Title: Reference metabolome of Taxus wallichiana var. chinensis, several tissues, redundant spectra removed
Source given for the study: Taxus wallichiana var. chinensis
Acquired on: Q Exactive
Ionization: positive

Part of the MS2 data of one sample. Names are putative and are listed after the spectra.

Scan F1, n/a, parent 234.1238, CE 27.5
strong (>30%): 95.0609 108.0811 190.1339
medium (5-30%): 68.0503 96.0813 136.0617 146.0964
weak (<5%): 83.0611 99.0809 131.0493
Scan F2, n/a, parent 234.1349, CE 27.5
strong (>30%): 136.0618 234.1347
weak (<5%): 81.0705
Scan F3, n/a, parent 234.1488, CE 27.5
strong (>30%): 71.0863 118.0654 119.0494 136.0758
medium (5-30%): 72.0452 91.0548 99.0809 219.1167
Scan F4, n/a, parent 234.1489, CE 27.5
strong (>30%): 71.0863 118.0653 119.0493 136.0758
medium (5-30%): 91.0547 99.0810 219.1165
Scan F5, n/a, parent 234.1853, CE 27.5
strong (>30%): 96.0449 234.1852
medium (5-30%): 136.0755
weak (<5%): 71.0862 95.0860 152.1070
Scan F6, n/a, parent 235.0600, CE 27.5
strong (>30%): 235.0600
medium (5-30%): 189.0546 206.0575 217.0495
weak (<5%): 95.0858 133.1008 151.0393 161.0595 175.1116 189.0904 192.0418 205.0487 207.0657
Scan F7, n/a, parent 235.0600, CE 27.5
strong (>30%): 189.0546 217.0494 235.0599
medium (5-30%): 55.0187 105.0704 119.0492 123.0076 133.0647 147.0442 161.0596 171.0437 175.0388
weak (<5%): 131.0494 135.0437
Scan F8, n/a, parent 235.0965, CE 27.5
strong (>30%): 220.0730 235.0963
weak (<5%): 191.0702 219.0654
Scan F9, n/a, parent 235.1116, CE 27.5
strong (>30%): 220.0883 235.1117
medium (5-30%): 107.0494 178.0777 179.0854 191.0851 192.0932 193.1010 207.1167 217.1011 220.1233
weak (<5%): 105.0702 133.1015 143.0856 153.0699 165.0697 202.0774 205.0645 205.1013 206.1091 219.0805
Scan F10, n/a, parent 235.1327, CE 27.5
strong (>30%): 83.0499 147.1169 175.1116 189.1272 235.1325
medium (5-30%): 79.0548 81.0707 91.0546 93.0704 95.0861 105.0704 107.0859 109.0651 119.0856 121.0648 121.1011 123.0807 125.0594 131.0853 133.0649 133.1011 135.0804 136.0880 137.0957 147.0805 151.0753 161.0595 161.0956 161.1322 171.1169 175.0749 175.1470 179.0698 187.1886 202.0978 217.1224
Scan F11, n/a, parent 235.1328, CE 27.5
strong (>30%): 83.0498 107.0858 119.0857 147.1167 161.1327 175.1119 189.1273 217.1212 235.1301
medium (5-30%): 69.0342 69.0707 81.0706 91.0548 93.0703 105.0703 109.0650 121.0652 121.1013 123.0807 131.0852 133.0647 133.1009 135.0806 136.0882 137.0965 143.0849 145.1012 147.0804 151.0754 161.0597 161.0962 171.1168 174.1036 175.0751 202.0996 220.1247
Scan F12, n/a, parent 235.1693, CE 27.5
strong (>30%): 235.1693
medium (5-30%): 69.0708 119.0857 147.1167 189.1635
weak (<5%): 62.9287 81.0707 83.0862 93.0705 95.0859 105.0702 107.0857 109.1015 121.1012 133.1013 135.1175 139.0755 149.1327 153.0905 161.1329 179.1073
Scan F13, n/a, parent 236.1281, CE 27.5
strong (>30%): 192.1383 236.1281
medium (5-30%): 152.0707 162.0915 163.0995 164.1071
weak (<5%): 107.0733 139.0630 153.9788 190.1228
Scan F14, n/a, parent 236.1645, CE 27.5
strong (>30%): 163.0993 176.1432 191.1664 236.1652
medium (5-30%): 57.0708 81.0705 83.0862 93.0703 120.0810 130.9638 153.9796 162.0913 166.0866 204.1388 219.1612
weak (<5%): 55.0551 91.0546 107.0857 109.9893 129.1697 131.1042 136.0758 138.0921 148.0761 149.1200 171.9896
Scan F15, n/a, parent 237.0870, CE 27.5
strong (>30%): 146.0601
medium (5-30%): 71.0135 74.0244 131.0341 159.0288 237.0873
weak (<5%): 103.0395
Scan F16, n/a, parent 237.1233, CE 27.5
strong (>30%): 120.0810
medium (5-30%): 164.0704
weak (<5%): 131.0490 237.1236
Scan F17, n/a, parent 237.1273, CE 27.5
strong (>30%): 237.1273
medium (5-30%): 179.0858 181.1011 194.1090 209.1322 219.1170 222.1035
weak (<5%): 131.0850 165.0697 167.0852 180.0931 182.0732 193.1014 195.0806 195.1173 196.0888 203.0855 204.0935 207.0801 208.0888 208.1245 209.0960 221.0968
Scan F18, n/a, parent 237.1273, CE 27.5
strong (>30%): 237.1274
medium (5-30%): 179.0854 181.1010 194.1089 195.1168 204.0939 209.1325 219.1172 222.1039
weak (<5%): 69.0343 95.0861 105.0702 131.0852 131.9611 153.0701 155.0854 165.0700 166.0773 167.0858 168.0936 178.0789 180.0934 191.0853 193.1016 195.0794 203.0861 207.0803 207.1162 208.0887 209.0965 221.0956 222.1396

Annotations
F1 (234.1238): Tentative composition C12H16N3O2+.
Peak assignments: 190.1339 C11H16N3+; 146.0964 C10H12N+; 108.0811 C7H10N+; 96.0813 C6H10N+; 95.0609 C5H7N2+; 83.0611 C4H7N2+; 68.0503 C4H6N+
F2 (234.1349): Likely formula C11H15N5O ([M+H]+, ion C11H16N5O+). Likely class: Imidazopyrimidines.
Chance of each structure for C11H15N5O [M+H]+: 9-(5-ethyloxolan-2-yl)purin-6-amine, CCC1CCC(n2cnc3c(N)ncnc32)O1: 0.04; 9-[(2R,4S,5R)-4,5-dimethyloxolan-2-yl]purin-6-amine, CC1CC(n2cnc3c(N)ncnc32)OC1C: 0.04; 9-[(5R)-3,5-dimethyloxolan-2-yl]purin-6-amine, CC1CC(C)C(n2cnc3c(N)ncnc32)O1: 0.03; not listed: 0.89
Peak assignments: 234.1347 precursor; 136.0618 C5H6N5+
F3 (234.1488): The ion is C14H20NO2+.
Peak assignments: 136.0758 C8H10NO+; 119.0494 C8H7O+; 118.0654 C8H8N+; 99.0809 C6H11O+; 91.0548 C7H7+; 72.0452 C3H6NO+; 71.0863 C5H11+
F4 (234.1489): The ion is C14H20NO2+.
Peak assignments: 136.0758 C8H10NO+; 119.0493 C8H7O+; 118.0653 C8H8N+; 99.0810 C6H11O+; 91.0547 C7H7+; 71.0863 C5H11+
F5 (234.1853): The ion is C15H24NO+.
Peak assignments: 234.1852 precursor; 136.0755 C8H10NO+; 96.0449 C5H6NO+
F6 (235.0600): Likely formula C12H10O5 ([M+H]+, ion C12H11O5+). Confidence 0.97.
Peak assignments: 235.0600 precursor; 217.0495 C12H9O4+; 207.0657 C11H11O4+; 206.0575 C11H10O4+•; 189.0546 C11H9O3+; 161.0595 C10H9O2+
F7 (235.0600): The ion is C12H11O5+. Confidence 1.00.
Peak assignments: 235.0599 precursor; 217.0494 C12H9O4+; 189.0546 C11H9O3+; 175.0388 C10H7O3+; 171.0437 C11H7O2+; 161.0596 C10H9O2+; 147.0442 C9H7O2+; 133.0647 C9H9O+; 119.0492 C8H7O+; 105.0704 C8H9+; 55.0187 C3H3O+
F8 (235.0965): The ion is C13H15O4+. Likely class: Benzopyrans. Confidence 1.00.
Peak assignments: 235.0963 precursor; 220.0730 C12H12O4+•; 191.0702 C11H11O3+
F9 (235.1116): The ion is C17H15O+. Confidence 1.00.
Peak assignments: 235.1117 precursor; 220.0883 C16H12O+•; 219.0805 C16H11O+; 217.1011 C17H13+; 207.1167 C16H15+; 206.1091 C16H14+•; 205.1013 C16H13+; 205.0645 C15H9O+; 202.0774 C16H10+•; 193.1010 C15H13+; 192.0932 C15H12+•; 191.0851 C15H11+; 179.0854 C14H11+; 178.0777 C14H10+•; 165.0697 C13H9+; 153.0699 C12H9+; 107.0494 C7H7O+; 105.0702 C8H9+
F10 (235.1327): The ion is C14H19O3+. Confidence 1.00.
Peak assignments: 235.1325 precursor; 217.1224 C14H17O2+; 189.1272 C13H17O+; 179.0698 C10H11O3+; 175.1116 C12H15O+; 175.0749 C11H11O2+; 171.1169 C13H15+; 161.1322 C12H17+; 161.0956 C11H13O+; 161.0595 C10H9O2+; 151.0753 C9H11O2+; 147.1169 C11H15+; 147.0805 C10H11O+; 137.0957 C9H13O+; 136.0880 C9H12O+•; 135.0804 C9H11O+; 133.1011 C10H13+; 133.0649 C9H9O+; 131.0853 C10H11+; 125.0594 C7H9O2+; 123.0807 C8H11O+; 121.1011 C9H13+; 121.0648 C8H9O+; 119.0856 C9H11+; 109.0651 C7H9O+; 107.0859 C8H11+; 105.0704 C8H9+; 95.0861 C7H11+; 93.0704 C7H9+; 91.0546 C7H7+; 83.0499 C5H7O+; 81.0707 C6H9+; 79.0548 C6H7+
F11 (235.1328): No annotation.
F12 (235.1693): Likely formula C15H22O2 ([M+H]+, ion C15H23O2+). Likely class: Prenol lipids.
Chance of each structure for C15H22O2 [M+H]+: Valerenic acid, CC(=CC1CCC(C)C2CCC(C)=C12)C(=O)O: 0.35; Prehelminthosporolactone, C=C1C2C(=O)OCC3C2C(C(C)C)CCC13C: 0.05; Drimenin, CC1(C)CCCC2(C)C3C(=O)OCC3=CCC12: 0.04; Tremulenolide A, CC1CCC2COC(=O)C2=C2CC(C)(C)CC21: 0.03; not listed: 0.53
Peak assignments: 235.1693 precursor; 189.1635 C14H21+; 179.1073 C11H15O2+; 161.1329 C12H17+; 153.0905 C9H13O2+; 149.1327 C11H17+; 147.1167 C11H15+; 139.0755 C8H11O2+; 135.1175 C10H15+; 133.1013 C10H13+; 121.1012 C9H13+; 119.0857 C9H11+; 109.1015 C8H13+; 107.0857 C8H11+; 105.0702 C8H9+; 95.0859 C7H11+; 93.0705 C7H9+; 83.0862 C6H11+; 81.0707 C6H9+; 69.0708 C5H9+
F13 (236.1281): Likely formula C13H17NO3 ([M+H]+, ion C13H18NO3+). Confidence 0.73.
Peak assignments: 236.1281 precursor; 192.1383 C12H18NO+; 190.1228 C12H16NO+; 164.1071 C10H14NO+; 163.0995 C10H13NO+•; 162.0915 C10H12NO+; 152.0707 C8H10NO2+
F14 (236.1645): The ion is C14H22NO2+.
Chance of each structure for C14H21NO2 [M+H]+: 2,6-ditert-butyl-4-nitrosophenol, CC(C)(C)c1cc(N=O)cc(C(C)(C)C)c1O: 0.30; not listed: 0.70
Peak assignments: 236.1652 precursor; 219.1612 C14H21NO+•; 204.1388 C13H18NO+; 191.1664 C13H21N+•; 176.1432 C12H18N+; 166.0866 C9H12NO2+; 163.0993 C10H13NO+•; 162.0913 C10H12NO+; 136.0758 C8H10NO+; 120.0810 C8H10N+; 93.0703 C7H9+; 83.0862 C6H11+; 81.0705 C6H9+; 57.0708 C4H9+; 55.0551 C4H7+
F15 (237.0870): The ion is C11H13N2O4+.
Chance of each structure for C11H12N2O4 [M+H]+: 3-(3-hydroxy-2-oxo-2,3-dihydro-1H-indol-3-yl)-alanine, NC(CC1(O)C(=O)Nc2ccccc21)C(=O)O: 0.34; O=C(O)C(Cc1c[nH]c2ccc(O)cc12)NO: 0.06; Formylkynurenine, NC(CC(=O)c1ccccc1NC=O)C(=O)O: 0.04; not listed: 0.56
Peak assignments: 237.0873 precursor; 146.0601 C9H8NO+; 131.0341 C5H7O4+; 103.0395 C4H7O3+; 74.0244 C2H4NO2+; 71.0135 C3H3O2+
F16 (237.1233): Likely formula C12H16N2O3 ([M+H]+, ion C12H17N2O3+). Likely class: Carboxylic acids and derivatives.
Peak assignments: 237.1236 precursor; 164.0704 C9H10NO2+; 120.0810 C8H10N+
F17 (237.1273): The ion is C17H17O+.
Peak assignments: 237.1273 precursor; 222.1035 C16H14O+•; 221.0968 C16H13O+; 219.1170 C17H15+; 209.1322 C16H17+; 209.0960 C15H13O+; 208.0888 C15H12O+•; 207.0801 C15H11O+; 204.0935 C16H12+•; 203.0855 C16H11+; 195.1173 C15H15+; 195.0806 C14H11O+; 194.1090 C15H14+•; 193.1014 C15H13+; 181.1011 C14H13+; 179.0858 C14H11+; 167.0852 C13H11+; 165.0697 C13H9+; 131.0850 C10H11+
F18 (237.1273): The ion is C17H17O+.
Peak assignments: 237.1274 precursor; 222.1039 C16H14O+•; 219.1172 C17H15+; 209.1325 C16H17+; 209.0965 C15H13O+; 207.1162 C16H15+; 207.0803 C15H11O+; 204.0939 C16H12+•; 203.0861 C16H11+; 195.1168 C15H15+; 194.1089 C15H14+•; 193.1016 C15H13+; 191.0853 C15H11+; 181.1010 C14H13+; 180.0934 C14H12+•; 179.0854 C14H11+; 168.0936 C13H12+•; 167.0858 C13H11+; 165.0700 C13H9+; 155.0854 C12H11+; 153.0701 C12H9+; 69.0343 C4H5O+
